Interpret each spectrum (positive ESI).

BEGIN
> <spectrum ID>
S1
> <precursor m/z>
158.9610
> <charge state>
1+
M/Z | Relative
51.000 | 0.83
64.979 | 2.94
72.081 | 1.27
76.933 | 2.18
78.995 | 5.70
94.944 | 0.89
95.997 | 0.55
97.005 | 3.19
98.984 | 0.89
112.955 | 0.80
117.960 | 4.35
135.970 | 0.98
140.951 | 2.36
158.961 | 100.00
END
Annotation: Ion formula CH5O5P2+; adduct and structure open. This ion alone may not settle the call. (p = 0.97). Retention 11.4 min. Collision energy 40.

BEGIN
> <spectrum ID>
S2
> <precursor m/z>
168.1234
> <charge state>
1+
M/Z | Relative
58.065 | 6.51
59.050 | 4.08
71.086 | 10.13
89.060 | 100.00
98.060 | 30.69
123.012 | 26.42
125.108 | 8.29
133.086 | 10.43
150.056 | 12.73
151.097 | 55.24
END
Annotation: Ion formula C6H18NO4+; adduct and structure open. Class: Organooxygen compounds. (p = 1.00). Retention 11.5 min. Collision energy 40.

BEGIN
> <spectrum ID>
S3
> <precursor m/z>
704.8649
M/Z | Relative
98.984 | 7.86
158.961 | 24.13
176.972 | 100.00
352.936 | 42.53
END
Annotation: Unassigned. Retention 11.4 min. Collision energy 40.

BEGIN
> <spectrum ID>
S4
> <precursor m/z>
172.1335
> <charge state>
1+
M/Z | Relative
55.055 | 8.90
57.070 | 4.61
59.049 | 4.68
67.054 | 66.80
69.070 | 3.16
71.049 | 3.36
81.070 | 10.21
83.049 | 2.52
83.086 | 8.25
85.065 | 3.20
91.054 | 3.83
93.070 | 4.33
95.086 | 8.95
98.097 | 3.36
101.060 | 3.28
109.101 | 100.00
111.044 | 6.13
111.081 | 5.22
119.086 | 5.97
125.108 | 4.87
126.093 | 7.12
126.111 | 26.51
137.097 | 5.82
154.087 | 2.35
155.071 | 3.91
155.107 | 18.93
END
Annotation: Fragments: 109.101 C8H13+, 67.054 C5H7+. Ion formula C9H18NO2+; adduct and structure open. (p = 1.00). Retention 11.4 min. Collision energy 40.

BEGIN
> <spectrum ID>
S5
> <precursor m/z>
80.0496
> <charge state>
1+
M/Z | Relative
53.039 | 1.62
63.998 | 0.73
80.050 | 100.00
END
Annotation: Ion formula C5H6N+; adduct and structure open. (p = 0.99). Retention 11.5 min. Collision energy 40.

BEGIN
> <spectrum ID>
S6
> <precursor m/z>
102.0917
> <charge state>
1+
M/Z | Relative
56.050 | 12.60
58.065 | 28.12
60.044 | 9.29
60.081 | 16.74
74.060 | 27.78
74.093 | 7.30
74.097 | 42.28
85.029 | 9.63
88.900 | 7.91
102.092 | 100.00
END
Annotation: Main product ions: 74.097 C4H12N+, 74.060 C3H8NO+, 60.081 C3H10N+, 60.044 C2H6NO+, 58.065 C3H8N+, 56.050 C3H6N+. Ion formula C5H12NO+; adduct and structure open. Class: Carboxylic acids and derivatives. (p = 1.00). Retention 11.3 min. Collision energy 40.

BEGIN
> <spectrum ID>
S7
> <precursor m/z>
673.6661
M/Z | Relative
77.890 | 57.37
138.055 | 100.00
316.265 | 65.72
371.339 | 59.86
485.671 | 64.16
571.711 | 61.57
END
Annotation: Not annotated. Retention 11.4 min. Collision energy 40.

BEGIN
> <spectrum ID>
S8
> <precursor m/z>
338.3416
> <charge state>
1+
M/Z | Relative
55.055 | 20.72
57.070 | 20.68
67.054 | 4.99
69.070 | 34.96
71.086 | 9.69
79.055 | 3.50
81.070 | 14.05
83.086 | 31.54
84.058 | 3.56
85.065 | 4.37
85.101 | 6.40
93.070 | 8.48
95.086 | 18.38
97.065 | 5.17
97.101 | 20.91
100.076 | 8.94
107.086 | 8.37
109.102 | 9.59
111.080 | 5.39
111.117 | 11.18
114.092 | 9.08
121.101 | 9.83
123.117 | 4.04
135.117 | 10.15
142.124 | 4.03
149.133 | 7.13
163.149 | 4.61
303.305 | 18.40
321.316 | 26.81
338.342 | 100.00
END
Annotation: Fragments: 321.316 C22H41O+, 97.101 C7H13+, 83.086 C6H11+, 69.070 C5H9+. [M+H]+ of FA 22:1 amide, C22H43NO; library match, given at the level the spectrum supports. Compound class: fatty acid amide. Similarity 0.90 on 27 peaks. Retention 11.5 min. Collision energy 40.

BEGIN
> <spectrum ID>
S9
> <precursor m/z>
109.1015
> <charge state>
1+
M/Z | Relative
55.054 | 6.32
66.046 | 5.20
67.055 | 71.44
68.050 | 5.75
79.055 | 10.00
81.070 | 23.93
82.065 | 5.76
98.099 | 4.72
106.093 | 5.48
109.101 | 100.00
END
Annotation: Main product ions: 81.070 C6H9+, 67.055 C5H7+. Ion formula C8H13+; adduct and structure open. (p = 1.00). Retention 11.4 min. Collision energy 40.

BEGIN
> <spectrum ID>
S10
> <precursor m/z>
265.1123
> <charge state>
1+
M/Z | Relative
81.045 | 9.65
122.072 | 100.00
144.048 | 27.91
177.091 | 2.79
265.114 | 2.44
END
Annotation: Assigned ions: 144.048 C6H10NOS+, 122.072 C6H8N3+, 81.045 C4H5N2+. Ion formula C12H17N4OS+; adduct and structure open. Class: Diazines. (p = 1.00). Retention 11.5 min. Collision energy 40.

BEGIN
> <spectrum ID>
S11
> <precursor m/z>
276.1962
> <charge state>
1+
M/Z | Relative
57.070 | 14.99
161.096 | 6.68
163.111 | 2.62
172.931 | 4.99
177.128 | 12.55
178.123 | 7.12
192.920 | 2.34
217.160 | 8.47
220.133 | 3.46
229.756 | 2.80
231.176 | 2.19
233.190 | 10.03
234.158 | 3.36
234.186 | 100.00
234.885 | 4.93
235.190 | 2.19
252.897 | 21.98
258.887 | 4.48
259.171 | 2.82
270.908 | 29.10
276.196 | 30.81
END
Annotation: Ion formula C17H26NO2+; adduct and structure open. (p = 0.93). Retention 11.4 min. Collision energy 40.
Ranked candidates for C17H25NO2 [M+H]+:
- CC(C)(C)c1cc(C2CC(=O)N2)cc(C(C)(C)C)c1O (in silico) (10%)
- 3-(3,5-ditert-butyl-2-hydroxyphenyl)prop-2-enamide, CC(C)(C)c1cc(C=CC(N)=O)c(O)c(C(C)(C)C)c1 (3%)
- other (87%)

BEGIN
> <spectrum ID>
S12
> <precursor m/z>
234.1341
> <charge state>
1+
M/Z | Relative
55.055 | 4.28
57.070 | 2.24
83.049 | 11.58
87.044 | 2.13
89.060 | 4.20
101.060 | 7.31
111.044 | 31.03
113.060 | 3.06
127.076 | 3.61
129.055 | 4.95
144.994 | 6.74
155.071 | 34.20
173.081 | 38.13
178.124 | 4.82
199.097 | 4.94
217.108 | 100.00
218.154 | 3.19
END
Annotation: Fragments: 217.108 C10H17O5+, 173.081 C8H13O4+. Ion formula C10H20NO5+; adduct and structure open. (p = 1.00). Retention 11.4 min. Collision energy 40.

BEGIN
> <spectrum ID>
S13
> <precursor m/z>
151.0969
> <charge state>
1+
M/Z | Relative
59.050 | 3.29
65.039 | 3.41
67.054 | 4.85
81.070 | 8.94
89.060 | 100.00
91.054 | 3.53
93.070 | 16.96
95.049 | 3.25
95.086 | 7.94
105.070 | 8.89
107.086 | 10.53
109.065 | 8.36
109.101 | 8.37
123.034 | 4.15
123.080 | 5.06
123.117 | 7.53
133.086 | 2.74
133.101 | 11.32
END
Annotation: Main product ions: 89.060 C4H9O2+, 67.054 C5H7+. C6H15O4+; most likely C6H14O4 as [M+H]+. No structure assigned. Class: Organooxygen compounds. (p = 1.00). Retention 11.4 min. Collision energy 40.
Ranked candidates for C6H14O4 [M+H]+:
- Triethylene glycol, OCCOCCOCCO (52%)
- other (48%)

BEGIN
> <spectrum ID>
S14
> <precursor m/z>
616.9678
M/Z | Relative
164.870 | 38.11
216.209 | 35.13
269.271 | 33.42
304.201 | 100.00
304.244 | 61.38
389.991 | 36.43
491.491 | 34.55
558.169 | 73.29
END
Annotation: Unassigned. Retention 11.5 min. Collision energy 40.

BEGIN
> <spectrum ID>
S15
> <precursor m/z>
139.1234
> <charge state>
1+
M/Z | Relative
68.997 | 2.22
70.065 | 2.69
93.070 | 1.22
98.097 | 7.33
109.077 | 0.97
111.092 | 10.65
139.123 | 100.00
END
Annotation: Assigned ions: 111.092 C6H11N2+, 98.097 C6H12N+. Ion formula C8H15N2+; adduct and structure open. (p = 1.00). Retention 11.5 min. Collision energy 40.

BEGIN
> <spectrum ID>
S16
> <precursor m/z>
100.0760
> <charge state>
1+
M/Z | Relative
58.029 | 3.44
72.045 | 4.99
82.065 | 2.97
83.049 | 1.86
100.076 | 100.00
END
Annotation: Fragments: 83.049 C5H7O+, 82.065 C5H8N+, 72.045 C3H6NO+, 58.029 C2H4NO+. Ion formula C5H10NO+; adduct and structure open. (p = 0.99). Retention 11.4 min. Collision energy 40.

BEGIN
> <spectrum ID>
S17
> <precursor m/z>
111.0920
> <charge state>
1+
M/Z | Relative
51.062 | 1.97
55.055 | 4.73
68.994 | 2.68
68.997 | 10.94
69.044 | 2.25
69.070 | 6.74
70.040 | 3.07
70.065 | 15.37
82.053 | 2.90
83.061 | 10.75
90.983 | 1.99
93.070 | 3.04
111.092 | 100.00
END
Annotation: Assigned ions: 83.061 C4H7N2+, 70.065 C4H8N+. Ion formula C6H11N2+; adduct and structure open. (p = 1.00). Retention 11.4 min. Collision energy 40.

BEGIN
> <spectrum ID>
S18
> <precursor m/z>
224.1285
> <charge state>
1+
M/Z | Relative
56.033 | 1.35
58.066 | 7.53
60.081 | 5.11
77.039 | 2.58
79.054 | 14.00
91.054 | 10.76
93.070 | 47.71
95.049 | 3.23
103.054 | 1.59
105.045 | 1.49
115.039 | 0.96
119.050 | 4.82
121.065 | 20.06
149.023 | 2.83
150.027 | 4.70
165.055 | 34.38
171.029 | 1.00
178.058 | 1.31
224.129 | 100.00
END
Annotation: Ion formula C12H18NO3+; adduct and structure open. (p = 1.00). Retention 11.5 min. Collision energy 40.
Ranked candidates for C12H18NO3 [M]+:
- tyrosine betaine, C[N+](C)(C)C(Cc1ccc(O)cc1)C(=O)O (10%)
- C[N+](C)(C)CC(OC(=O)O)c1ccccc1 (in silico) (5%)
- other (85%)

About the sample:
Mass spectrometer: Thermo Q Exactive HF-X Orbitrap
Study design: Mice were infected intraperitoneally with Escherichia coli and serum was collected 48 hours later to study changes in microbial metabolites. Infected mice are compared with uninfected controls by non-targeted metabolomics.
Method: positive ion data-dependent MS/MS
Run type: pooled QC
Sample: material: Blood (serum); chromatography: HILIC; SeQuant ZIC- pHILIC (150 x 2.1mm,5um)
Project: Aromatic Microbial Metabolite Hippuric Acid Potentiates Pro-Inflammatory Responses in Macrophages through TLR-MyD88 Signaling and Lipid Remodeling - Non-targeted metabolomics of C57BL/6 mice infected with Escherichia coli
